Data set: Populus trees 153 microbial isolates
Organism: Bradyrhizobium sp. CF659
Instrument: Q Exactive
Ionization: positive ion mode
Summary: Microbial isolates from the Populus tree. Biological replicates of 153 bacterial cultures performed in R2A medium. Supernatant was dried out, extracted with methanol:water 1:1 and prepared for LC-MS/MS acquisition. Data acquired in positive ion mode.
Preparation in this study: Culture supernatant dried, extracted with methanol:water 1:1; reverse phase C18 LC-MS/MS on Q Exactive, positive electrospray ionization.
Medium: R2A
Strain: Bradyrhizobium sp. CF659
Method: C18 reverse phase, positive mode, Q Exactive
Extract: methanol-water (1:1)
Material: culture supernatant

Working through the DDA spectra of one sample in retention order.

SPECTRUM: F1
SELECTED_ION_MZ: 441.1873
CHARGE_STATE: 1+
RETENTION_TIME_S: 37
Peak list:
116.0707/108 C5H10NO2+
136.0759/60 C8H10NO+
169.1338/43 C9H17N2O+
245.1136/469 C10H17N2O5+ (loss of C10H12O4)
260.0922/39
262.1079/68 C14H16NO4+ (loss of C6H13NO5)
279.1344/243 C14H19N2O4+ (loss of C6H10O5)
280.1183/147 C14H18NO5+ (loss of C6H11NO4)
281.1118/39
357.1451/996 C19H21N2O5+ (loss of CH8O4)
358.1484/144
387.1557/80 C20H23N2O6+ (loss of 3 H2O)
405.1662/1000 C20H25N2O7+ (loss of 2 H2O)
406.1697/172
423.1762/125 C20H27N2O8+ (loss of H2O)
//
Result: Ion C20H29N2O9+, likely [M+H]+ of C20H28N2O9; structure open. (p = 0.92)

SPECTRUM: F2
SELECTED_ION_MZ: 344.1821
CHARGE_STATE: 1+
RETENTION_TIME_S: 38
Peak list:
117.0547/164 C5H9O3+
134.0449/50 C4H8NO4+
148.0605/53 C5H10NO4+ (loss of C10H16N2O2)
169.1337/237 C9H17N2O+ (loss of C6H9NO5)
183.1130/121 C9H15N2O2+ (loss of C6H11NO4)
197.0923/105 C9H13N2O3+ (loss of C6H13NO3)
197.1286/120 C10H17N2O2+ (loss of C5H9NO4)
199.1078/923 C9H15N2O3+ (loss of C6H11NO3)
227.1029/1000 C10H15N2O4+ (loss of C5H11NO2)
228.1065/58
229.1186/500 C10H17N2O4+ (loss of C5H9NO2)
231.0977/66 C9H15N2O5+ (loss of C6H11NO)
245.1135/93 C10H17N2O5+ (loss of C5H9NO)
247.1291/148 C10H19N2O5+ (loss of C5H7NO)
308.1130/54
326.1234/61
326.1711/52 C15H24N3O5+ (loss of H2O)
344.1819/334 C15H26N3O6+ precursor
//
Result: Ion C15H26N3O6+, likely [M+H]+ of C15H25N3O6; structure open. Class: Carboxylic acids and derivatives. (p = 0.99).
Candidates for C15H25N3O6 [M+H]+, with the chance of each: Pro-Glu-Val, CC(C)C(NC(=O)C(CCC(=O)O)NC(=O)C1CCCN1)C(=O)O (43%); none of these (57%)

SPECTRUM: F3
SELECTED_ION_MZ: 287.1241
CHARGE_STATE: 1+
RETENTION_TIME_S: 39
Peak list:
114.0551/79 C5H8NO2+ (loss of C7H11NO4)
116.0707/102 C5H10NO2+ (loss of C7H9NO4)
128.0708/1000 C6H10NO2+ (loss of C6H9NO4)
129.1024/71
130.0864/709 C6H12NO2+ (loss of C6H7NO4)
179.1181/166 C10H15N2O+ (loss of C2H4O5)
180.1021/388 C10H14NO2+ (loss of C2H5NO4)
182.1178/105 C10H16NO2+ (loss of C2H3NO4)
183.1494/72
197.1286/106 C10H17N2O2+ (loss of C2H2O4)
198.1127/112 C10H16NO3+ (loss of C2H3NO3)
224.0921/188 C11H14NO4+ (loss of CH5NO2)
225.1237/161 C11H17N2O3+ (loss of CH2O3)
226.1079/56 C11H16NO4+ (loss of CH3NO2)
241.1185/68 C11H17N2O4+ (loss of CH2O2)
243.1343/872 C11H19N2O4+ (loss of CO2)
244.1380/70
287.1241/178 C12H19N2O6+ precursor
//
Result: The ion is C12H19N2O6+. Class: Carboxylic acids and derivatives. (p = 0.99)

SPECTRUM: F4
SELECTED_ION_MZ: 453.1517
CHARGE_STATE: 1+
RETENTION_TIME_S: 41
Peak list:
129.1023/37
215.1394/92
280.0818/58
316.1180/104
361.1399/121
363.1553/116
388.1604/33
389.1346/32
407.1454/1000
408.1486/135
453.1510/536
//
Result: Unassigned.

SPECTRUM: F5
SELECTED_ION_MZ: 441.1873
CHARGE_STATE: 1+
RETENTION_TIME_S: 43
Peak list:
116.0708/101 C5H10NO2+
136.0759/57 C8H10NO+
152.0570/42
169.1338/97 C9H17N2O+
178.0865/50 C10H12NO2+
245.1136/792 C10H17N2O5+ (loss of C10H12O4)
246.1171/46
260.0922/37
262.1076/47 C14H16NO4+ (loss of C6H13NO5)
279.1345/159 C14H19N2O4+ (loss of C6H10O5)
280.1182/117 C14H18NO5+ (loss of C6H11NO4)
321.1449/57 C16H21N2O5+ (loss of C4H8O4)
357.1451/867 C19H21N2O5+ (loss of CH8O4)
358.1485/137
387.1558/58 C20H23N2O6+ (loss of 3 H2O)
405.1662/1000 C20H25N2O7+ (loss of 2 H2O)
406.1698/157
423.1757/76 C20H27N2O8+ (loss of H2O)
//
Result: Ion C20H29N2O9+, likely [M+H]+ of C20H28N2O9; structure open. (p = 0.92)

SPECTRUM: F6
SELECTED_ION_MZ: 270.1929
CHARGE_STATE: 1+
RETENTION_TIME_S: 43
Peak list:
182.1655/15
183.1494/33 C10H19N2O+ (loss of C2H5N3O)
210.1603/18 C11H20N3O+ (loss of CH4N2O)
211.1443/396 C11H19N2O2+ (loss of CH5N3)
212.1479/24
224.0556/54
253.1662/144 C12H21N4O2+ (loss of NH3)
270.1928/1000 C12H24N5O2+ precursor
//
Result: Ion C12H24N5O2+, likely [M+H]+ of C12H23N5O2; structure open. Class: Carboxylic acids and derivatives. (p = 0.98).
Candidates for C12H23N5O2 [M+H]+, with the chance of each: cyclo(L-Leu-Arg), CC(C)CC1NC(=O)C(CCCNC(=N)N)NC1=O (42%); CCC(C)C1NC(=O)C(CCCNC(=N)N)NC1=O (in silico) (4%); none of these (54%)

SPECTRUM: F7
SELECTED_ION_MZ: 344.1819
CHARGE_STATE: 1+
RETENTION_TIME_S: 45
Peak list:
102.0551/57 C4H8NO2+
116.0708/55 C5H10NO2+
148.0606/61 C5H10NO4+ (loss of C10H16N2O2)
169.1337/59 C9H17N2O+ (loss of C6H9NO5)
183.1130/77 C9H15N2O2+ (loss of C6H11NO4)
197.0923/135 C9H13N2O3+ (loss of C6H13NO3)
197.1287/31
199.1079/876 C9H15N2O3+ (loss of C6H11NO3)
200.1114/44
227.1030/1000 C10H15N2O4+ (loss of C5H11NO2)
228.1066/54
229.1186/490 C10H17N2O4+ (loss of C5H9NO2)
231.0979/74 C9H15N2O5+ (loss of C6H11NO)
245.1136/55 C10H17N2O5+ (loss of C5H9NO)
247.1292/103 C10H19N2O5+ (loss of C5H7NO)
326.1235/31
326.1716/49 C15H24N3O5+ (loss of H2O)
344.1821/311 C15H26N3O6+ precursor
//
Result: Ion C15H26N3O6+, likely [M+H]+ of C15H25N3O6; structure open. Class: Carboxylic acids and derivatives. (p = 1.00).
Candidates for C15H25N3O6 [M+H]+, with the chance of each: Pro-Glu-Val, CC(C)C(NC(=O)C(CCC(=O)O)NC(=O)C1CCCN1)C(=O)O (43%); none of these (57%)

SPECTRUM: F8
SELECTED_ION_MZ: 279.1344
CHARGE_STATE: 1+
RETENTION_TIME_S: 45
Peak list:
116.0707/1000 C5H10NO2+ (loss of C9H9NO2)
118.0863/127 C5H12NO2+ (loss of C9H7NO2)
129.1023/51
130.0864/89 C6H12NO2+ (loss of C8H7NO2)
136.0759/780 C8H10NO+ (loss of C6H9NO3)
140.0707/302 C7H10NO2+ (loss of C7H9NO2)
141.0740/62
182.0814/74 C9H12NO3+ (loss of C5H7NO)
186.0763/98 C8H12NO4+ (loss of C6H7N)
216.1234/227
233.1287/60 C13H17N2O2+ (loss of CH2O2)
234.1338/109
244.1183/313
252.0871/137
260.1133/191
261.1152/65
262.1289/757
279.1342/859 C14H19N2O4+ precursor
//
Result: Ion C14H19N2O4+, likely [M+H]+ of C14H18N2O4; structure open. Class: Carboxylic acids and derivatives. (p = 0.97).
Candidates for C14H18N2O4 [M+H]+, with the chance of each: tyrosyl-proline, NC(Cc1ccc(O)cc1)C(=O)N1CCCC1C(=O)O (11%); none of these (89%)

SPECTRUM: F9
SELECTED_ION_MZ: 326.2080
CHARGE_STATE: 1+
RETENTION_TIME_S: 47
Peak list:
110.0714/39
116.0708/88 C5H10NO2+
126.0552/38
129.1024/34
152.0569/41
183.1494/393 C10H19N2O+ (loss of C6H9NO3)
188.0709/89
206.0814/102
208.0973/39
211.1444/409 C11H19N2O2+ (loss of C5H9NO2)
213.1236/1000 C10H17N2O3+ (loss of C6H11NO)
214.1273/59
216.0658/36
280.0827/32
280.1183/132
308.1131/71
326.2083/78 C16H28N3O4+ precursor
//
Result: Ion C16H28N3O4+, likely [M+H]+ of C16H27N3O4; structure open. Class: Polypeptides. (p = 0.96).
Candidates for C16H27N3O4 [M+H]+, with the chance of each: Ile-Pro-Pro, CCC(C)C(N)C(=O)N1CCCC1C(=O)N1CCCC1C(=O)O (47%); Leu-Pro-Pro, CC(C)CC(N)C(=O)N1CCCC1C(=O)N1CCCC1C(=O)O (32%); none of these (21%)

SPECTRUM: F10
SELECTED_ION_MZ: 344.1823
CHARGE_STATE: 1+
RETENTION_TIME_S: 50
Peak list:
116.0707/228 C5H10NO2+
117.0547/67 C5H9O3+
129.1024/111
169.1338/329 C9H17N2O+ (loss of C6H9NO5)
183.1130/104 C9H15N2O2+ (loss of C6H11NO4)
183.1494/84 C10H19N2O+ (loss of C5H7NO5)
197.0921/73 C9H13N2O3+ (loss of C6H13NO3)
197.1286/158 C10H17N2O2+ (loss of C5H9NO4)
199.1079/866 C9H15N2O3+ (loss of C6H11NO3)
227.1029/1000 C10H15N2O4+ (loss of C5H11NO2)
229.1186/502 C10H17N2O4+ (loss of C5H9NO2)
231.0978/419 C9H15N2O5+ (loss of C6H11NO)
247.1291/156 C10H19N2O5+ (loss of C5H7NO)
256.0818/155 C11H14NO6+ (loss of C4H12N2)
300.1591/72
308.1129/71
326.1238/119
344.1819/369 C15H26N3O6+ precursor
//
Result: Ion C15H26N3O6+, likely [M+H]+ of C15H25N3O6; structure open. Class: Carboxylic acids and derivatives. (p = 0.97).
Candidates for C15H25N3O6 [M+H]+, with the chance of each: Pro-Glu-Val, CC(C)C(NC(=O)C(CCC(=O)O)NC(=O)C1CCCN1)C(=O)O (43%); none of these (57%)

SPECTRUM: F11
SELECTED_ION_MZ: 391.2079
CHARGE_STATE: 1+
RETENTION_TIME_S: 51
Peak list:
116.0707/101 C5H10NO2+
164.1072/34
212.1283/36
229.1550/183 C11H21N2O3+ (loss of C6H10O5)
230.1390/272 C11H20NO4+ (loss of C6H11NO4)
242.1027/37
248.1495/39
307.1655/882 C16H23N2O4+ (loss of CH8O4)
308.1689/109
337.1762/96 C17H25N2O5+ (loss of 3 H2O)
355.1867/1000 C17H27N2O6+ (loss of 2 H2O)
356.1901/129
373.1973/242 C17H29N2O7+ (loss of H2O)
374.2006/31
391.2081/44 C17H31N2O8+ precursor
//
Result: Ion C17H31N2O8+, likely [M+H]+ of C17H30N2O8; structure open. Class: Carboxylic acids and derivatives. (p = 0.97).
Candidates for C17H30N2O8 [M+H]+, with the chance of each: CC(C)CC(NCC(=O)C(O)C(O)C(O)CO)C(=O)N1CCCC1C(=O)O (in silico) (15%); none of these (85%)

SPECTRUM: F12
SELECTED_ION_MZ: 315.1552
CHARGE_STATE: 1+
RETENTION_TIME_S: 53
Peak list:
112.0871/83
116.0707/101 C5H10NO2+ (loss of C9H13NO4)
118.0864/258 C5H12NO2+ (loss of C9H11NO4)
129.1024/158
131.0494/79 C9H7O+ (loss of C5H16N2O5)
152.0708/274 C8H10NO2+ (loss of C6H13NO4)
168.0294/73 C7H6NO4+ (loss of C7H17NO2)
168.1021/82 C9H14NO2+ (loss of C5H9NO4)
170.0814/97 C8H12NO3+ (loss of C6H11NO3)
181.1337/130 C10H17N2O+ (loss of C4H6O5)
198.0763/128 C9H12NO4+ (loss of C5H11NO2)
225.1601/403 C12H21N2O2+ (loss of C2H2O4)
227.1394/707 C11H19N2O3+ (loss of C3H4O3)
251.1395/294 C13H19N2O3+ (loss of CH2O2 + H2O)
268.2027/80
269.1500/287 C13H21N2O4+ (loss of CH2O2)
297.1449/1000 C14H21N2O5+ (loss of H2O)
315.1552/411 C14H23N2O6+ precursor
//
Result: Ion C14H23N2O6+, likely [M+H]+ of C14H22N2O6; structure open. Class: Carboxylic acids and derivatives. (p = 0.88)

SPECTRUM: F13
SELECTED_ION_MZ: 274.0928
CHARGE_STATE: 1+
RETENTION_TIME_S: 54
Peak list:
128.1071/97 C7H14NO+ (loss of C4H2O6)
132.1021/83
139.0391/575 C7H7O3+ (loss of C4H9NO4)
143.0705/91 C7H11O3+ (loss of C4H5NO4)
164.0709/126 C9H10NO2+ (loss of C2H6O5)
167.0341/266 C8H7O4+ (loss of C3H9NO3)
168.0658/154 C8H10NO3+ (loss of C3H6O4)
184.0606/171 C8H10NO4+ (loss of C3H6O3)
186.0763/86 C8H12NO4+ (loss of C3H4O3)
192.0657/194 C10H10NO3+ (loss of CH6O4)
210.0763/1000 C10H12NO4+ (loss of CH2O2 + H2O)
210.1491/119
211.1443/348
214.0713/394 C9H12NO5+ (loss of C2H4O2)
228.0869/129 C10H14NO5+ (loss of CH2O2)
231.0870/104 C10H15O6+ (loss of HNCO)
238.0713/305 C11H12NO5+ (loss of 2 H2O)
256.0819/211 C11H14NO6+ (loss of H2O)
//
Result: Ion C11H16NO7+, likely [M+H]+ of C11H15NO7; structure open. Class: Carboxylic acids and derivatives. (p = 0.86)

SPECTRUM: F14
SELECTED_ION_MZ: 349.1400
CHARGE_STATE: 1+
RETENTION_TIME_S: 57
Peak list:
116.0707/446 C5H10NO2+
144.0809/299 C10H10N+
156.0812/301 C11H10N+ (loss of C6H11NO6)
173.1287/824
174.0399/307 C6H8NO5+ (loss of C11H13NO)
188.0708/1000 C11H10NO2+ (loss of C6H11NO4)
202.0864/280 C12H12NO2+ (loss of C5H9NO4)
206.0815/385 C11H12NO3+ (loss of C6H9NO3)
229.0976/982 C13H13N2O2+ (loss of C4H8O4)
238.0712/240 C11H12NO5+ (loss of C6H9NO)
256.0818/346 C11H14NO6+ (loss of C6H7N)
258.1127/392 C15H16NO3+ (loss of C2H5NO3)
276.1234/359 C15H18NO4+ (loss of C2H3NO2)
284.0768/432
302.0873/335
331.1293/261 C17H19N2O5+ (loss of H2O)
332.1133/945 C17H18NO6+ (loss of NH3)
349.1396/272 C17H21N2O6+ precursor
//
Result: The ion is C17H21N2O6+. (p = 1.00)

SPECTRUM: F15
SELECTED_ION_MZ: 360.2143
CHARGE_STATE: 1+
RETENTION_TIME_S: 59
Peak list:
129.1024/1000
130.0864/469 C6H12NO2+
147.1129/969 C6H15N2O2+
183.1494/107 C10H19N2O+ (loss of C6H11NO5)
185.1651/242 C10H21N2O+ (loss of C6H9NO5)
186.1127/345 C9H16NO3+ (loss of C7H14N2O3)
199.1807/192 C11H23N2O+ (loss of C5H7NO5)
210.0764/195
214.1077/89 C10H16NO4+ (loss of C6H14N2O2)
225.1236/237 C11H17N2O3+ (loss of C5H13NO3)
228.1709/207 C11H22N3O2+ (loss of C5H8O4)
243.1341/104 C11H19N2O4+ (loss of C5H11NO2)
245.1134/150 C10H17N2O5+ (loss of C6H13NO)
246.1172/340
246.1815/921 C11H24N3O3+ (loss of C5H6O3)
247.1180/86
342.2024/103 C16H28N3O5+ (loss of H2O)
360.2131/703 C16H30N3O6+ precursor
//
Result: Ion C16H30N3O6+, likely [M+H]+ of C16H29N3O6; structure open. (p = 0.97)

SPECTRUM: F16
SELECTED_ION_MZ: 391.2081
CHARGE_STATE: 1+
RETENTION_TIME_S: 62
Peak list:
116.0707/95 C5H10NO2+
164.1072/34
212.1284/32
229.1551/192 C11H21N2O3+ (loss of C6H10O5)
230.1391/229 C11H20NO4+ (loss of C6H11NO4)
248.1497/36
307.1657/1000 C16H23N2O4+ (loss of CH8O4)
308.1691/104
337.1762/101 C17H25N2O5+ (loss of 3 H2O)
355.1869/889 C17H27N2O6+ (loss of 2 H2O)
356.1902/105
373.1974/203 C17H29N2O7+ (loss of H2O)
391.2076/38 C17H31N2O8+ precursor
//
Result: Ion C17H31N2O8+, likely [M+H]+ of C17H30N2O8; structure open. Class: Carboxylic acids and derivatives. (p = 0.97).
Candidates for C17H30N2O8 [M+H]+, with the chance of each: CC(C)CC(NCC(=O)C(O)C(O)C(O)CO)C(=O)N1CCCC1C(=O)O (in silico) (15%); none of these (85%)

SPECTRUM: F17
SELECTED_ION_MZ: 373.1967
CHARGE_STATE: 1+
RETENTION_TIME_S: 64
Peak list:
110.0714/84
116.0708/398 C5H10NO2+
129.1024/257
130.0865/80 C6H12NO2+
147.1132/112 C6H15N2O2+
156.0771/80
164.1073/101 C10H14NO+
189.1350/160
212.1286/120 C11H18NO3+ (loss of C6H11NO4)
229.1551/300 C11H21N2O3+ (loss of C6H8O4)
230.1390/559 C11H20NO4+ (loss of C6H9NO3)
244.1664/88
307.1657/1000 C16H23N2O4+ (loss of CH6O3)
308.1708/86
310.1594/219
337.1757/109 C17H25N2O5+ (loss of 2 H2O)
355.1868/753 C17H27N2O6+ (loss of H2O)
373.1935/427 C17H29N2O7+ precursor
//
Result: Ion formula probably C17H29N2O7+. (p = 0.75)

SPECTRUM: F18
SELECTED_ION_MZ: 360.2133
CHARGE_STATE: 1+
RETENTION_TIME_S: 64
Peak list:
129.1024/752
130.0865/393 C6H12NO2+
147.1130/901 C6H15N2O2+
185.0923/76 C8H13N2O3+ (loss of C8H17NO3)
185.1651/74 C10H21N2O+ (loss of C6H9NO5)
186.1127/313 C9H16NO3+ (loss of C7H14N2O3)
199.1808/196 C11H23N2O+ (loss of C5H7NO5)
210.0764/319
214.1076/82 C10H16NO4+ (loss of C6H14N2O2)
225.1237/778 C11H17N2O3+ (loss of C5H13NO3)
228.1710/116 C11H22N3O2+ (loss of C5H8O4)
243.1342/93 C11H19N2O4+ (loss of C5H11NO2)
246.1816/1000 C11H24N3O3+ (loss of C5H6O3)
247.1853/68
324.1081/138
342.1186/73
342.2029/172 C16H28N3O5+ (loss of H2O)
360.2129/674 C16H30N3O6+ precursor
//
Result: Ion C16H30N3O6+, likely [M+H]+ of C16H29N3O6; structure open. (p = 0.99)

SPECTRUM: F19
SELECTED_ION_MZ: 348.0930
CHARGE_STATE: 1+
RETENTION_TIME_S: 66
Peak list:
138.0551/439 C7H8NO2+
144.0657/107 C6H10NO3+
166.0865/192 C9H12NO2+ (loss of C4H6O8)
168.0658/175 C8H10NO3+ (loss of C5H8O7)
170.0450/170 C7H8NO4+ (loss of C6H10O6)
174.0399/611 C6H8NO5+ (loss of C7H10O5)
194.0814/199 C10H12NO3+ (loss of C3H6O7)
210.0764/330 C10H12NO4+ (loss of C3H6O6)
212.0920/159 C10H14NO4+ (loss of C3H4O6)
228.0870/351 C10H14NO5+ (loss of C3H4O5)
238.0713/497 C11H12NO5+ (loss of C2H6O5)
240.0870/134 C11H14NO5+ (loss of C2H4O5)
256.0819/656 C11H14NO6+ (loss of C2H4O4)
266.0663/507 C12H12NO6+ (loss of CH6O4)
274.0925/190 C11H16NO7+ (loss of C2H2O3)
284.0769/1000 C12H14NO7+ (loss of CH2O2 + H2O)
302.0874/789 C12H16NO8+ (loss of CH2O2)
330.1188/164
//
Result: Ion formula probably C13H18NO10+. (p = 0.82)

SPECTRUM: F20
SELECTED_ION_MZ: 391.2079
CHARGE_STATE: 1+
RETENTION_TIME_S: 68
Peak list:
116.0707/95 C5H10NO2+
212.1283/34
229.1550/203 C11H21N2O3+ (loss of C6H10O5)
230.1390/218 C11H20NO4+ (loss of C6H11NO4)
248.1496/34
307.1656/1000 C16H23N2O4+ (loss of CH8O4)
308.1689/109
337.1761/104 C17H25N2O5+ (loss of 3 H2O)
355.1868/940 C17H27N2O6+ (loss of 2 H2O)
356.1901/113
373.1973/190 C17H29N2O7+ (loss of H2O)
391.2078/37 C17H31N2O8+ precursor
//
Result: Ion C17H31N2O8+, likely [M+H]+ of C17H30N2O8; structure open. Class: Carboxylic acids and derivatives. (p = 0.97).
Candidates for C17H30N2O8 [M+H]+, with the chance of each: CC(C)CC(NCC(=O)C(O)C(O)C(O)CO)C(=O)N1CCCC1C(=O)O (in silico) (15%); none of these (85%)

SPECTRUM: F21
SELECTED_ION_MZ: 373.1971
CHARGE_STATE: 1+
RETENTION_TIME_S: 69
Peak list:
110.0715/101
116.0707/615 C5H10NO2+
129.1023/251
130.0864/110 C6H12NO2+
164.1074/102 C10H14NO+
170.0813/109 C8H12NO3+
196.1334/119 C11H18NO2+ (loss of C6H11NO5)
199.1807/467 C11H23N2O+ (loss of C6H6O6)
212.1284/146 C11H18NO3+ (loss of C6H11NO4)
229.1551/415 C11H21N2O3+ (loss of C6H8O4)
230.1390/683 C11H20NO4+ (loss of C6H9NO3)
242.1027/122 C11H16NO5+ (loss of C6H13NO2)
261.1451/108 C11H21N2O5+ (loss of C6H8O2)
307.1655/967 C16H23N2O4+ (loss of CH6O3)
310.0241/116
337.1764/164 C17H25N2O5+ (loss of 2 H2O)
355.1868/1000 C17H27N2O6+ (loss of H2O)
373.1974/317 C17H29N2O7+ precursor
//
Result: The ion is C17H29N2O7+. Class: Carboxylic acids and derivatives. (p = 0.97)

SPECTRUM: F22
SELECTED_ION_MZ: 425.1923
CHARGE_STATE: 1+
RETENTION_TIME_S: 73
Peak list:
129.1024/33
196.0970/36
214.1077/35
225.1239/41 C11H17N2O3+
263.1396/117 C14H19N2O3+ (loss of C6H10O5)
341.1527/103
371.1627/68
389.1714/1000 C20H25N2O6+ (loss of 2 H2O)
390.1747/125
407.1821/74 C20H27N2O7+ (loss of H2O)
//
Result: Ion C20H29N2O8+, likely [M+H]+ of C20H28N2O8; structure open. Class: Carboxylic acids and derivatives. (p = 0.95).
Candidates for C20H28N2O8 [M+H]+, with the chance of each: O=C(O)C(Cc1ccccc1)NC(=O)C1CCCN1CC(=O)C(O)C(O)C(O)CO (in silico) (7%); O=C(O)C(Cc1ccccc1)NC(=O)C1CCCN1CC1(O)OC(CO)C(O)C1O (in silico) (6%); none of these (87%)

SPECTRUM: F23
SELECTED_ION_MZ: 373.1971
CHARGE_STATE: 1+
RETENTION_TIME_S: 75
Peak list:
116.0708/454 C5H10NO2+
129.1024/330
130.0864/138 C6H12NO2+
147.1129/128 C6H15N2O2+
175.1193/187
199.1808/568 C11H23N2O+ (loss of C6H6O6)
212.1287/119 C11H18NO3+ (loss of C6H11NO4)
225.1240/180 C11H17N2O3+ (loss of C6H12O4)
227.1758/164 C12H23N2O2+ (loss of C5H6O5)
229.1550/342 C11H21N2O3+ (loss of C6H8O4)
230.1392/556 C11H20NO4+ (loss of C6H9NO3)
243.1342/146 C11H19N2O4+ (loss of C6H10O3)
260.1974/145
261.1451/152 C11H21N2O5+ (loss of C6H8O2)
307.1656/1000 C16H23N2O4+ (loss of CH6O3)
337.1764/143 C17H25N2O5+ (loss of 2 H2O)
355.1867/827 C17H27N2O6+ (loss of H2O)
373.1971/230 C17H29N2O7+ precursor
//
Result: The ion is C17H29N2O7+. Class: Carboxylic acids and derivatives. (p = 0.97)

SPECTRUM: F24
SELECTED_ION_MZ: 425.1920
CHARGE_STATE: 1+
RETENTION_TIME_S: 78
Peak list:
196.0970/35
214.1075/44 C10H16NO4+
225.1237/41 C11H17N2O3+
263.1394/146 C14H19N2O3+ (loss of C6H10O5)
341.1502/33
371.1614/33
389.1712/1000 C20H25N2O6+ (loss of 2 H2O)
390.1746/136
407.1816/95 C20H27N2O7+ (loss of H2O)
//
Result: Ion C20H29N2O8+, likely [M+H]+ of C20H28N2O8; structure open. Class: Carboxylic acids and derivatives. (p = 0.95).
Candidates for C20H28N2O8 [M+H]+, with the chance of each: O=C(O)C(Cc1ccccc1)NC(=O)C1CCCN1CC(=O)C(O)C(O)C(O)CO (in silico) (7%); O=C(O)C(Cc1ccccc1)NC(=O)C1CCCN1CC1(O)OC(CO)C(O)C1O (in silico) (6%); none of these (87%)

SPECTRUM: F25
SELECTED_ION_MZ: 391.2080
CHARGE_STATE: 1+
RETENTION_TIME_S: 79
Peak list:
116.0707/95 C5H10NO2+
164.1072/31
229.1550/190 C11H21N2O3+ (loss of C6H10O5)
230.1390/205 C11H20NO4+ (loss of C6H11NO4)
248.1495/34
307.1656/1000 C16H23N2O4+ (loss of CH8O4)
308.1690/103
337.1761/97 C17H25N2O5+ (loss of 3 H2O)
355.1868/886 C17H27N2O6+ (loss of 2 H2O)
356.1901/108
373.1973/185 C17H29N2O7+ (loss of H2O)
391.2079/41 C17H31N2O8+ precursor
//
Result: Ion C17H31N2O8+, likely [M+H]+ of C17H30N2O8; structure open. Class: Carboxylic acids and derivatives. (p = 0.97).
Candidates for C17H30N2O8 [M+H]+, with the chance of each: CC(C)CC(NCC(=O)C(O)C(O)C(O)CO)C(=O)N1CCCC1C(=O)O (in silico) (15%); none of these (85%)

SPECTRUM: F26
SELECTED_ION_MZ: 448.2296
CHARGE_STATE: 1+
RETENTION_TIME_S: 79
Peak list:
129.1024/44
196.0971/41 C10H14NO3+
232.1184/105 C10H18NO5+
267.1343/47 C13H19N2O4+ (loss of C6H15NO5)
286.1767/53 C13H24N3O4+ (loss of C6H10O5)
291.1706/35
297.1451/38
301.1551/40
309.1814/80 C16H25N2O4+ (loss of C3H9NO5)
337.1765/38
364.1873/470 C18H26N3O5+ (loss of CH8O4)
365.1908/54
376.1872/74 C19H26N3O5+ (loss of H8O4)
394.1980/222 C19H28N3O6+ (loss of 3 H2O)
395.2010/37
412.2085/1000 C19H30N3O7+ (loss of 2 H2O)
413.2116/146
430.2188/50 C19H32N3O8+ (loss of H2O)
//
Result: Ion C19H34N3O9+, likely [M+H]+ of C19H33N3O9; structure open. Class: Carboxylic acids and derivatives. (p = 0.96)

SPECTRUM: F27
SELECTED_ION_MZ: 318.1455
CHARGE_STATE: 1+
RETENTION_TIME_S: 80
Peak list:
106.0501/38
143.0453/50 C5H7N2O3+ (loss of C11H13NO)
144.0810/44 C10H10N+ (loss of C6H10N2O4)
144.1021/74 C7H14NO2+ (loss of C9H6N2O2)
148.0606/62 C5H10NO4+ (loss of C11H10N2)
158.0967/1000 C11H12N+ (loss of C5H8N2O4)
159.0921/42 C10H11N2+ (loss of C6H9NO4)
159.1001/76
161.0559/52 C5H9N2O4+ (loss of C11H11N)
168.0810/74 C12H10N+ (loss of C4H10N2O4)
170.0966/73 C12H12N+ (loss of C4H8N2O4)
184.0759/84 C12H10NO+ (loss of C4H10N2O3)
185.1076/193 C12H13N2+ (loss of C4H7NO4)
187.1232/42 C12H15N2+ (loss of C4H5NO4)
196.0759/85 C13H10NO+ (loss of C3H10N2O3)
275.1028/44 C14H15N2O4+ (loss of C2H5N)
301.1187/161 C16H17N2O4+ (loss of NH3)
318.1446/75 C16H20N3O4+ precursor
//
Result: Ion C16H20N3O4+, likely [M+H]+ of C16H19N3O4; structure open. Class: Harmala alkaloids. (p = 0.99).
Candidates for C16H19N3O4 [M+H]+, with the chance of each: CC1NC(C(=O)NC(CO)C(=O)O)Cc2c1[nH]c1ccccc21 (in silico) (14%); none of these (86%)

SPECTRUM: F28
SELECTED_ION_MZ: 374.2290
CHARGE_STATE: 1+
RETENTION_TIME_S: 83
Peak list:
116.0708/49 C5H10NO2+
129.1024/509
130.0864/428 C6H12NO2+
147.1130/1000 C6H15N2O2+
182.1178/58 C10H16NO2+ (loss of C7H16N2O4)
200.1283/405 C10H18NO3+ (loss of C7H14N2O3)
225.1237/180 C11H17N2O3+ (loss of C6H15NO3)
228.1234/101 C11H18NO4+ (loss of C6H14N2O2)
230.1391/66 C11H20NO4+ (loss of C6H12N2O2)
242.1866/128 C12H24N3O2+ (loss of C5H8O4)
243.1343/59 C11H19N2O4+ (loss of C6H13NO2)
260.1973/990 C12H26N3O3+ (loss of C5H6O3)
261.2010/65
307.1656/85 C16H23N2O4+ (loss of CH9NO2)
355.1866/68
356.1141/68
356.2183/92 C17H30N3O5+ (loss of H2O)
374.2290/521 C17H32N3O6+ precursor
//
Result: Ion C17H32N3O6+, likely [M+H]+ of C17H31N3O6; structure open. (p = 0.99)

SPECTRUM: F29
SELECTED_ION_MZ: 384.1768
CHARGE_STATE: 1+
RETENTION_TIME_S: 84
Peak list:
110.0714/142 C5H8N3+
129.1024/74
150.0916/95 C9H12NO+
156.0771/423 C6H10N3O2+
166.0865/195 C9H12NO2+
168.1021/136 C9H14NO2+
194.0814/186 C10H12NO3+ (loss of C7H14N2O4)
212.0920/69 C10H14NO4+ (loss of C7H12N2O3)
225.1237/203 C11H17N2O3+ (loss of C6H9NO4)
242.1503/137 C11H20N3O3+ (loss of C6H6O4)
243.1343/153 C11H19N2O4+ (loss of C6H7NO3)
276.1711/106 C15H22N3O2+ (loss of C2H4O5)
294.1240/145 C17H16N3O2+ (loss of H10O5)
322.1765/407 C16H24N3O4+ (loss of CH2O3)
340.1304/77
340.1872/1000 C16H26N3O5+ (loss of CO2)
341.1906/122
384.1756/101 C17H26N3O7+ precursor
//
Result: The ion is C17H26N3O7+. Class: Carboxylic acids and derivatives. (p = 0.97)
